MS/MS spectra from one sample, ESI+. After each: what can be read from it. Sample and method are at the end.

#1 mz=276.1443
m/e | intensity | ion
83.0493 | 16 | C5H7O+
93.0698 | 14 | C7H9+
94.0732 | 16 | 
95.0493 | 18 | C6H7O+
97.0650 | 12 | C6H9O+
99.0441 | 25 | C5H7O2+
107.0857 | 20 | C8H11+
125.0598 | 16 | 
125.0960 | 15 | 
135.0806 | 16 | 
138.0548 | 25 | 
141.0544 | 14 | C7H9O3+
153.0910 | 55 | 
155.0706 | 12 | C8H11O3+
163.0759 | 22 | C10H11O2+
177.0910 | 27 | C11H13O2+ (CH9NO4 lost)
181.0862 | 83 | C10H13O3+ (C2H9NO3 lost)
195.0648 | 20 | C10H11O4+ (C2H11NO2 lost)
195.1011 | 43 | C11H15O3+ (CH7NO3 lost)
199.0967 | 40 | C10H15O4+ (C2H7NO2 lost)
205.0860 | 38 | C12H13O3+ (H9NO3 lost)
223.0603 | 16 | 
223.0967 | 75 | C12H15O4+ (2 H2O + NH3 lost)
241.0706 | 26 | 
241.1072 | 100 | C12H17O5+ (H2O + NH3 lost)
258.1125 | 13 | 
258.1718 | 14 | 
259.1175 | 51 | C12H19O6+ (NH3 lost)
Call: Ion formula C12H22NO6+; adduct and structure open. RT 0.8 min.

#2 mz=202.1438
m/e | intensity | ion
83.0493 | 3 | 
84.0445 | 4 | 
86.0965 | 4 | 
88.0758 | 3 | 
97.0648 | 5 | C6H9O+
98.0602 | 7 | 
99.0442 | 4 | 
102.0914 | 12 | 
107.0856 | 5 | C8H11+ (C2H9NO3 lost)
111.0441 | 4 | 
114.0915 | 8 | 
125.0599 | 10 | 
126.0914 | 100 | 
128.0705 | 4 | 
139.0754 | 7 | C8H11O2+ (C2H9NO lost)
140.0697 | 5 | 
140.1071 | 24 | 
142.0864 | 5 | 
144.1020 | 22 | 
149.0598 | 4 | 
149.0960 | 4 | 
160.0607 | 4 | 
167.0705 | 7 | 
167.1069 | 9 | 
170.1179 | 4 | C9H16NO2+ (CH4O lost)
184.1333 | 49 | C10H18NO2+ (H2O lost)
185.0809 | 6 | 
202.1437 | 75 | precursor
Call: Ion formula C10H20NO3+; adduct and structure open. RT 0.9 min.

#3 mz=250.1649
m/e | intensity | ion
81.0701 | 3 | C6H9+
96.0808 | 2 | 
98.0965 | 23 | C6H12N+
99.0441 | 2 | 
109.0650 | 1 | 
114.0913 | 4 | C6H12NO+
116.1071 | 7 | C6H14NO+
128.1069 | 3 | C7H14NO+
138.1278 | 3 | C9H16N+
146.1177 | 3 | C7H16NO2+
151.0755 | 1 | 
154.1226 | 2 | 
156.1385 | 23 | C9H18NO+ (C2H6O4 lost)
169.0861 | 3 | C9H13O3+ (C2H11NO2 lost)
170.1174 | 2 | 
174.1131 | 3 | C8H16NO3+ (C3H8O2 lost)
174.1490 | 23 | C9H20NO2+ (C2H4O3 lost)
179.0704 | 1 | 
187.0960 | 1 | 
188.1281 | 4 | C9H18NO3+ (C2H6O2 lost)
197.0810 | 3 | 
204.1012 | 1 | 
214.1439 | 9 | C11H20NO3+ (2 H2O lost)
215.0914 | 2 | 
232.0824 | 2 | 
232.0998 | 1 | 
232.1546 | 54 | C11H22NO4+ (H2O lost)
250.1651 | 100 | precursor
Call: C11H24NO5+; most likely C11H23NO5 as [M+H]+. No structure assigned. RT 0.9 min.

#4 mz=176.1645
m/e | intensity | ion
79.0546 | 1 | 
81.0701 | 2 | 
84.0808 | 1 | 
86.0602 | 2 | 
95.0493 | 2 | 
97.0651 | 1 | 
98.0965 | 76 | C6H12N+ (C3H10O2 lost)
100.1121 | 15 | C6H14N+ (C3H8O2 lost)
101.0598 | 44 | 
112.0838 | 1 | 
113.0599 | 2 | 
114.0915 | 1 | 
116.1071 | 68 | C6H14NO+ (C3H8O lost)
118.1227 | 3 | 
130.0863 | 1 | 
130.1229 | 2 | 
134.1178 | 2 | 
140.0697 | 1 | 
140.1435 | 4 | C9H18N+ (2 H2O lost)
141.0547 | 14 | 
141.0910 | 1 | 
158.0804 | 1 | 
158.1181 | 5 | 
158.1542 | 58 | C9H20NO+ (H2O lost)
159.0651 | 1 | 
176.1647 | 100 | precursor
Call: C9H22NO2+; most likely C9H21NO2 as [M+H]+. No structure assigned. Likely class: Organonitrogen compounds. RT 0.9 min.
Ranked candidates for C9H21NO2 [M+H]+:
  1-[2-hydroxypropyl(propyl)amino]propan-2-ol, CCCN(CC(C)O)CC(C)O 13%
  other 87%

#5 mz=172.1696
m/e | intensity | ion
81.0701 | 2 | 
83.0857 | 8 | C6H11+ (C4H11NO lost)
90.0914 | 53 | C4H12NO+ (C6H10 lost)
95.0492 | 1 | 
96.0526 | 1 | 
96.0808 | 1 | 
109.0648 | 1 | 
109.1012 | 1 | 
110.0681 | 1 | 
112.0757 | 1 | 
113.0835 | 1 | 
114.0914 | 5 | C6H12NO+ (C4H10 lost)
130.0864 | 1 | 
136.1119 | 1 | 
154.1226 | 3 | 
172.1695 | 100 | precursor
Call: C10H22NO+; most likely C10H21NO as [M+H]+. No structure assigned. RT 1.0 min.

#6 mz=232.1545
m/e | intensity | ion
98.0965 | 12 | C6H12N+
99.0442 | 5 | C5H7O2+
101.0598 | 4 | C5H9O2+
109.0649 | 7 | C7H9O+
110.0973 | 3 | C7H12N+
110.1054 | 3 | 
112.0765 | 6 | C6H10NO+
113.0836 | 4 | 
114.0914 | 4 | C6H12NO+
116.1071 | 13 | C6H14NO+
137.0599 | 4 | C8H9O2+ (C3H13NO2 lost)
140.0706 | 3 | 
151.0755 | 5 | C9H11O2+ (C2H11NO2 lost)
152.1069 | 7 | C9H14NO+ (C2H8O3 lost)
154.1227 | 7 | C9H16NO+ (C2H6O3 lost)
155.0703 | 3 | C8H11O3+ (C3H11NO lost)
156.1021 | 10 | C8H14NO2+ (C3H8O2 lost)
157.0498 | 4 | 
169.0861 | 11 | C9H13O3+ (C2H9NO lost)
170.1169 | 18 | C9H16NO2+ (C2H6O2 lost)
172.1333 | 20 | C9H18NO2+ (C2H4O2 lost)
174.1128 | 5 | C8H16NO3+ (C3H6O lost)
179.0705 | 4 | 
197.0810 | 8 | 
214.1440 | 51 | C11H20NO3+ (H2O lost)
214.1800 | 5 | 
215.0916 | 7 | 
232.1544 | 100 | precursor
Call: Ion formula C11H22NO4+; adduct and structure open. RT 1.0 min.

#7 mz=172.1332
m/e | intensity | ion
81.0700 | 2 | 
83.0856 | 15 | C6H11+ (C3H7NO2 lost)
90.0914 | 100 | C4H12NO+ (C5H6O lost)
95.0492 | 2 | 
96.0525 | 2 | 
96.0808 | 2 | 
109.0648 | 1 | 
109.1012 | 1 | 
110.0682 | 2 | 
112.0756 | 1 | 
114.0914 | 8 | C6H12NO+ (C3H6O lost)
154.1226 | 4 | 
172.1336 | 83 | precursor
Call: Ion formula C9H18NO2+; adduct and structure open. RT 1.0 min.

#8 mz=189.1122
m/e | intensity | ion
79.0544 | 3 | 
81.0701 | 8 | C6H9+
83.0493 | 6 | C5H7O+
85.0649 | 2 | 
91.0543 | 2 | 
93.0700 | 18 | C7H9+ (C2H8O4 lost)
95.0492 | 100 | C6H7O+ (C3H10O3 lost)
97.0649 | 3 | 
99.0441 | 5 | C5H7O2+ (C4H10O2 lost)
107.0856 | 4 | C8H11+ (CH6O4 lost)
109.0649 | 55 | C7H9O+ (C2H8O3 lost)
111.0442 | 1 | 
111.0805 | 18 | C7H11O+ (C2H6O3 lost)
117.0700 | 1 | 
125.0598 | 7 | 
125.0961 | 2 | 
127.0754 | 15 | 
129.0545 | 1 | 
135.0805 | 11 | 
153.0560 | 2 | 
153.0911 | 57 | 
171.0649 | 1 | 
171.1016 | 9 | C9H15O3+ (H2O lost)
189.1121 | 3 | precursor
Call: C9H17O4+; most likely C9H16O4 as [M+H]+. No structure assigned. RT 1.0 min.

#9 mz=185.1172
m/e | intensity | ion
79.0544 | 17 | C6H7+
81.0701 | 35 | C6H9+
85.0285 | 4 | 
85.0649 | 8 | C5H9O+
91.0543 | 9 | C7H7+ (C3H10O3 lost)
93.0700 | 31 | C7H9+ (C3H8O3 lost)
95.0492 | 11 | C6H7O+ (C4H10O2 lost)
95.0856 | 36 | C7H11+ (C3H6O3 lost)
97.0648 | 11 | C6H9O+ (C4H8O2 lost)
97.1013 | 8 | C7H13+ (C3H4O3 lost)
105.0700 | 7 | C8H9+ (C2H8O3 lost)
107.0856 | 48 | C8H11+ (C2H6O3 lost)
109.0649 | 73 | C7H9O+ (C3H8O2 lost)
121.0649 | 5 | 
121.1012 | 43 | 
123.0442 | 19 | C7H7O2+ (C3H10O lost)
123.0805 | 100 | 
125.0598 | 15 | 
125.0961 | 43 | 
131.0856 | 46 | C10H11+ (3 H2O lost)
139.0756 | 6 | C8H11O2+ (C2H6O lost)
139.1118 | 21 | C9H15O+ (CH2O2 lost)
141.0910 | 5 | C8H13O2+ (C2H4O lost)
149.0962 | 65 | 
167.0701 | 5 | 
167.1068 | 79 | 
170.0397 | 5 | 
185.1173 | 23 | precursor
Call: Ion formula C10H17O3+; adduct and structure open. RT 1.0 min.

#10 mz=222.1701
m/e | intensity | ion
79.0544 | 1 | 
81.0701 | 3 | 
83.0495 | 1 | 
95.0493 | 3 | 
98.0965 | 98 | C6H12N+
99.0441 | 3 | 
100.1120 | 2 | 
109.0647 | 1 | 
111.0442 | 2 | 
112.1120 | 2 | 
113.0596 | 2 | 
116.1070 | 100 | C6H14NO+
123.0442 | 2 | 
141.0547 | 5 | 
146.1178 | 2 | 
151.0750 | 1 | 
159.0648 | 1 | 
160.1333 | 27 | C8H18NO2+ (C2H6O2 lost)
162.0913 | 1 | 
169.0499 | 4 | 
169.0862 | 2 | 
176.1064 | 2 | 
187.0599 | 4 | 
187.0959 | 1 | 
204.1020 | 7 | 
204.1589 | 5 | C10H22NO3+ (H2O lost)
205.0523 | 1 | 
222.1692 | 84 | precursor
Call: C10H24NO4+; most likely C10H23NO4 as [M+H]+. No structure assigned. RT 1.0 min.
Ranked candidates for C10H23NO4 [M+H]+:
  2-[2-[ethyl-[2-(2-hydroxyethoxy)ethyl]amino]ethoxy]ethanol, CCN(CCOCCO)CCOCCO 10%
  CC(O)CN(CCOCCO)CC(C)O (in silico) 7%
  other 83%

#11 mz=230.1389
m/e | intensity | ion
79.0542 | 1 | C6H7+
81.0700 | 4 | C6H9+
82.0653 | 2 | C5H8N+
84.0446 | 3 | C4H6NO+
86.0601 | 1 | C4H8NO+
86.0965 | 2 | C5H12N+
90.0914 | 6 | C4H12NO+
96.0808 | 4 | C6H10N+
97.0648 | 2 | C6H9O+
97.0887 | 4 | 
99.0440 | 1 | C5H7O2+
112.0757 | 6 | C6H10NO+
112.1121 | 2 | C7H14N+
113.0835 | 4 | 
114.0915 | 9 | C6H12NO+
122.9914 | 1 | 
130.1225 | 2 | C7H16NO+
136.1121 | 3 | C9H14N+ (C2H6O4 lost)
154.0863 | 1 | C8H12NO2+ (C3H8O2 lost)
154.1227 | 21 | C9H16NO+ (C2H4O3 lost)
170.1175 | 8 | C9H16NO2+ (C2H4O2 lost)
172.1333 | 3 | C9H18NO2+ (C2H2O2 lost)
195.0649 | 2 | 
195.1021 | 1 | C11H15O3+ (H2O + NH3 lost)
212.1281 | 7 | C11H18NO3+ (H2O lost)
212.1639 | 2 | 
213.0751 | 2 | 
230.1387 | 100 | precursor
Call: Ion formula C11H20NO4+; adduct and structure open. RT 1.0 min.

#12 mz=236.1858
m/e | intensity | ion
81.0701 | 2 | 
86.0601 | 1 | 
95.0492 | 1 | 
96.0808 | 2 | 
98.0965 | 20 | C6H12N+
99.0440 | 1 | 
101.0597 | 1 | 
109.0649 | 1 | 
112.1122 | 1 | 
113.0599 | 1 | 
114.0914 | 4 | C6H12NO+
116.1070 | 7 | C6H14NO+
132.1017 | 1 | 
137.0598 | 1 | 
138.1278 | 3 | C9H16N+ (C2H10O4 lost)
141.0547 | 1 | 
155.0704 | 2 | 
156.1385 | 32 | C9H18NO+ (C2H8O3 lost)
160.1334 | 4 | C8H18NO2+ (C3H8O2 lost)
165.0548 | 1 | 
165.0913 | 1 | 
174.1490 | 66 | C9H20NO2+ (C2H6O2 lost)
183.0655 | 3 | 
183.1016 | 2 | 
201.0762 | 2 | 
218.1173 | 1 | 
218.1754 | 16 | C11H24NO3+ (H2O lost)
236.1857 | 100 | precursor
Call: C11H26NO4+; most likely C11H25NO4 as [M+H]+. No structure assigned. RT 1.1 min.
Ranked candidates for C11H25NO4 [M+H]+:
  CC(O)CN(CC(C)O)CC(C)OCCO 38%
  other 62%

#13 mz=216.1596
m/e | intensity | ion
81.0701 | 2 | C6H9+
83.0493 | 7 | C5H7O+
93.0700 | 4 | C7H9+
94.0733 | 2 | 
95.0492 | 2 | C6H7O+
97.0887 | 2 | 
99.0441 | 2 | C5H7O2+
111.0806 | 3 | C7H11O+
112.0759 | 12 | C6H10NO+
112.0837 | 2 | 
114.0914 | 3 | C6H12NO+
126.0914 | 3 | C7H12NO+ (C4H10O2 lost)
134.1177 | 6 | C6H16NO2+ (C5H6O lost)
135.0805 | 3 | 
136.0841 | 4 | 
139.0753 | 4 | C8H11O2+ (C3H11NO lost)
142.1228 | 4 | C8H16NO+ (C3H6O2 lost)
153.0912 | 3 | 
154.0960 | 3 | 
154.1228 | 36 | C9H16NO+ (C2H6O2 lost)
156.1386 | 2 | C9H18NO+ (C2H4O2 lost)
158.1177 | 8 | C8H16NO2+ (C3H6O lost)
163.0755 | 4 | 
172.1333 | 6 | C9H18NO2+ (C2H4O lost)
181.0860 | 8 | 
198.1488 | 7 | C11H20NO2+ (H2O lost)
199.0962 | 3 | 
216.1597 | 100 | precursor
Call: Ion formula C11H22NO3+; adduct and structure open. RT 1.1 min.

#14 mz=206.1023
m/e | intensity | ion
79.0544 | 8 | C6H7+
81.0701 | 29 | C6H9+
83.0493 | 2 | 
90.0914 | 4 | 
97.0649 | 8 | C6H9O+
98.0965 | 3 | 
99.0441 | 4 | 
100.0475 | 2 | 
101.0598 | 4 | C5H9O2+
107.0491 | 3 | 
109.0647 | 2 | 
111.0442 | 6 | C6H7O2+ (C2H9NO3 lost)
116.1070 | 2 | 
125.0598 | 62 | 
129.0547 | 12 | C6H9O3+ (C2H7NO2 lost)
130.1228 | 2 | 
135.0441 | 5 | C8H7O2+ (H9NO3 lost)
143.0703 | 10 | C7H11O3+ (CH5NO2 lost)
144.1019 | 2 | 
153.0547 | 23 | C8H9O3+ (2 H2O + NH3 lost)
153.0907 | 4 | 
156.1385 | 2 | 
171.0652 | 100 | C8H11O4+ (H2O + NH3 lost)
174.1491 | 4 | 
188.1075 | 2 | 
188.1647 | 2 | 
189.0581 | 3 | 
189.0757 | 8 | C8H13O5+ (NH3 lost)
Call: C8H16NO5+; most likely C8H12O5 as [M+NH4]+. No structure assigned. RT 1.1 min.

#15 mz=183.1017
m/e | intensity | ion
79.0545 | 13 | C6H7+
81.0701 | 27 | C6H9+
93.0700 | 43 | C7H9+ (C3H6O3 lost)
95.0492 | 83 | C6H7O+ (C4H8O2 lost)
95.0856 | 52 | C7H11+ (C3H4O3 lost)
97.0649 | 35 | C6H9O+ (C4H6O2 lost)
99.0441 | 53 | C5H7O2+ (C5H8O lost)
101.0598 | 12 | C5H9O2+ (C5H6O lost)
105.0700 | 20 | C8H9+ (C2H6O3 lost)
109.0649 | 43 | C7H9O+ (C3H6O2 lost)
109.1012 | 22 | C8H13+ (C2H2O3 lost)
111.0804 | 14 | C7H11O+ (C3H4O2 lost)
113.0598 | 16 | C6H9O2+ (C4H6O lost)
113.9638 | 28 | 
119.0856 | 35 | C9H11+ (CH2O2 + H2O lost)
121.0650 | 12 | 
123.0441 | 35 | C7H7O2+ (C3H8O lost)
123.0805 | 98 | 
125.0598 | 68 | 
137.0599 | 44 | C8H9O2+ (C2H6O lost)
137.0962 | 72 | 
141.0546 | 22 | C7H9O3+ (C3H6 lost)
147.0806 | 34 | C10H11O+ (2 H2O lost)
155.1066 | 16 | C9H15O2+ (CO lost)
165.0546 | 23 | 
165.0911 | 100 | 
168.0604 | 54 | 
183.1015 | 56 | precursor
Call: Ion formula C10H15O3+; adduct and structure open. RT 1.1 min.

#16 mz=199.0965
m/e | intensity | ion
79.0544 | 17 | C6H7+
83.0494 | 13 | C5H7O+
85.0286 | 12 | C4H5O2+
91.0543 | 11 | C7H7+
93.0700 | 64 | C7H9+
95.0492 | 82 | C6H7O+
97.0285 | 17 | C5H5O2+
97.0649 | 25 | C6H9O+
99.0441 | 21 | C5H7O2+
107.0857 | 30 | C8H11+ (C2H4O4 lost)
109.0649 | 34 | C7H9O+ (C3H6O3 lost)
111.0442 | 26 | C6H7O2+ (C4H8O2 lost)
111.0806 | 26 | C7H11O+ (C3H4O3 lost)
121.0649 | 48 | 
123.0442 | 23 | C7H7O2+ (C3H8O2 lost)
125.0598 | 12 | 
135.0806 | 100 | 
137.0599 | 32 | C8H9O2+ (C2H6O2 lost)
139.0393 | 19 | C7H7O3+ (C3H8O lost)
139.0755 | 66 | C8H11O2+ (C2H4O2 lost)
141.0547 | 13 | C7H9O3+ (C3H6O lost)
153.0550 | 19 | C8H9O3+ (C2H6O lost)
153.0911 | 50 | 
153.1026 | 11 | 
163.0756 | 54 | C10H11O2+ (2 H2O lost)
181.0502 | 12 | 
181.0853 | 68 | C10H13O3+ (H2O lost)
199.0960 | 19 | precursor
Call: Ion formula C10H15O4+; adduct and structure open. RT 1.2 min.

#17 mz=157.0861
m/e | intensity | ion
79.0545 | 4 | C6H7+ (C2H6O3 lost)
81.0701 | 3 | 
83.0493 | 13 | C5H7O+ (C3H6O2 lost)
83.0857 | 8 | C6H11+ (C2H2O3 lost)
85.0650 | 3 | 
87.0442 | 2 | 
91.0543 | 4 | 
93.0700 | 18 | C7H9+ (CH2O2 + H2O lost)
95.0492 | 7 | C6H7O+ (C2H6O2 lost)
95.0855 | 2 | 
97.0285 | 100 | C5H5O2+ (C3H8O lost)
97.0649 | 94 | C6H9O+ (C2H4O2 lost)
99.0441 | 13 | C5H7O2+ (C3H6O lost)
99.0806 | 2 | 
101.0598 | 6 | C5H9O2+ (C3H4O lost)
109.0649 | 3 | 
111.0442 | 16 | C6H7O2+ (C2H6O lost)
111.0805 | 88 | C7H11O+ (CH2O2 lost)
115.0755 | 26 | C6H11O2+ (C2H2O lost)
121.0286 | 2 | 
121.0649 | 7 | 
127.0755 | 1 | 
129.0546 | 3 | 
129.0911 | 6 | C7H13O2+ (CO lost)
129.1023 | 3 | 
139.0393 | 6 | 
139.0755 | 79 | C8H11O2+ (H2O lost)
157.0862 | 11 | precursor
Call: Ion formula C8H13O3+; adduct and structure open. RT 1.2 min.

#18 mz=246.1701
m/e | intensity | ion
98.0965 | 5 | C6H12N+
99.0441 | 2 | C5H7O2+
107.0856 | 1 | C8H11+
113.0598 | 1 | C6H9O2+
114.0914 | 2 | C6H12NO+
116.1071 | 10 | C6H14NO+
123.0805 | 2 | 
124.1122 | 1 | C8H14N+
125.0601 | 1 | 
134.1174 | 1 | C6H16NO2+
143.1182 | 1 | 
151.0755 | 2 | C9H11O2+ (C3H13NO2 lost)
152.1071 | 3 | C9H14NO+ (C3H10O3 lost)
165.0544 | 1 | 
165.0910 | 2 | 
168.1386 | 1 | C10H18NO+ (C2H6O3 lost)
170.1177 | 2 | C9H16NO2+ (C3H8O2 lost)
183.0652 | 1 | 
183.1015 | 1 | C10H15O3+ (C2H9NO lost)
188.1281 | 1 | C9H18NO3+ (C3H6O lost)
193.0861 | 3 | 
193.1222 | 1 | C12H17O2+ (2 H2O + NH3 lost)
211.0605 | 3 | 
211.0966 | 3 | 
228.1597 | 14 | C12H22NO3+ (H2O lost)
229.0710 | 2 | 
229.1068 | 1 | 
246.1703 | 100 | precursor
Call: Ion formula C12H24NO4+; adduct and structure open. RT 1.3 min.

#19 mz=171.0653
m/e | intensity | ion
79.0544 | 4 | 
81.0701 | 7 | C6H9+ (C2H2O4 lost)
83.0493 | 2 | 
93.0700 | 8 | C7H9+ (CH2O4 lost)
95.0492 | 100 | C6H7O+ (C2H4O3 lost)
97.0648 | 5 | C6H9O+ (C2H2O3 lost)
99.0441 | 1 | 
100.1122 | 1 | 
107.0492 | 2 | 
107.0856 | 1 | 
109.0649 | 27 | C7H9O+ (CH2O3 lost)
111.0441 | 4 | C6H7O2+ (C2H4O2 lost)
111.0805 | 5 | 
125.0598 | 15 | 
125.0960 | 2 | 
129.0546 | 1 | 
135.0441 | 2 | 
135.0805 | 3 | 
153.0550 | 4 | 
153.0911 | 17 | 
171.0666 | 1 | precursor
Call: Ion formula C8H11O4+; adduct and structure open. RT 1.3 min.

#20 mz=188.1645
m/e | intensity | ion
88.0758 | 36 | C4H10NO+
106.0863 | 2 | 
130.1228 | 100 | C7H16NO+ (C3H6O lost)
170.0802 | 1 | 
170.1541 | 3 | 
188.1646 | 12 | precursor
Call: Ion formula C10H22NO2+; adduct and structure open. RT 1.4 min.

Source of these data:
Source given for the study: environmental samples
Acquired on: Q Exactive
Study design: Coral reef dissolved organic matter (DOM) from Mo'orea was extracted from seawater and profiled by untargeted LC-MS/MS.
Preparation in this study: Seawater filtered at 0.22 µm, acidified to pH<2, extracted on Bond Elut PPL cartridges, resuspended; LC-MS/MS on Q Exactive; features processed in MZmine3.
Setting: coral reef, Mo'orea
Material: seawater DOM (PPL extract)
Method: Q Exactive LC-MS/MS, PPL extract
Project: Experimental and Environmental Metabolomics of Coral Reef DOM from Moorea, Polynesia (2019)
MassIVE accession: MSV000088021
